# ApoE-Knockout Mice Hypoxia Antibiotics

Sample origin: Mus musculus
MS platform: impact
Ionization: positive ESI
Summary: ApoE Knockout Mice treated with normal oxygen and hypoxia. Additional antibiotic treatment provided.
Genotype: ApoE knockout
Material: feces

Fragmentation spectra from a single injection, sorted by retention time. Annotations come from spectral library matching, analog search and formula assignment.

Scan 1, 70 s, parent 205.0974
115.054 47 C9H7+ loss of C2H6N2O2
117.058 44
118.065 100 C8H8N+ loss of C3H5NO2
119.067 18
130.066 32 C9H8N+ loss of C2H5NO2
132.081 28 C9H10N+ loss of C2H3NO2
142.064 35 C10H8N+ loss of CH5NO2
143.072 69
144.079 47
146.060 64 C9H8NO+ loss of C2H5NO
147.065 17
160.075 14
170.060 20 C11H8NO+ loss of H2O + NH3
188.073 20 C11H10NO2+ loss of NH3
Call: Formula C11H12N2O2, ion [M+H]+. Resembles Tryptophan (NC(Cc1c[nH]c2ccccc12)C(=O)O) but not peak for peak; possibly an isomer.

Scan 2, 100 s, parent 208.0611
79.056 3
89.039 3
91.054 3 C7H7+
96.043 3
107.049 4 C7H7O+
116.050 21
117.052 4
134.060 23 C8H8NO+ loss of C2H2O3
135.064 6
144.045 37 C9H6NO+ loss of CH2O2 + H2O
145.048 4
148.042 5
162.056 100 C9H8NO2+ loss of CH2O2
163.058 11
Call: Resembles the [M+H]+ spectrum of 2-oxo-1,2,3,4-tetrahydroquinoline-4-carboxylic acid (O=C1CC(C(=O)O)c2ccccc2N1, m/z 192.0655); the precursor differs by +O. So [M+H]+ of C10H9NO4. The scaffold is a hypothesis.

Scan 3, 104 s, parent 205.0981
89.035 3 C2H5N2O2+
92.051 5
106.064 4 C7H8N+ loss of C4H5NO2
107.050 4 C7H7O+ loss of C4H6N2O
116.050 29 C8H6N+ loss of C3H7NO2
117.034 3
133.055 3
134.059 23 C8H8NO+ loss of C3H5NO
143.072 4
144.044 41 C9H6NO+ loss of C2H7NO
144.076 3
148.039 4
158.065 3
162.056 100 C9H8NO2+ loss of C2H5N
Call: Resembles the [M+H]+ spectrum of 1-Isopropyl-5-methyl-1H-indole-2,3-dione (Cc1ccc2c(c1)C(=O)C(=O)N2C(C)C, m/z 204.1019); the precursor differs by +N -CH. Likely C11H12N2O2, observed as [M+H]+. Treat the relationship as a lead only.
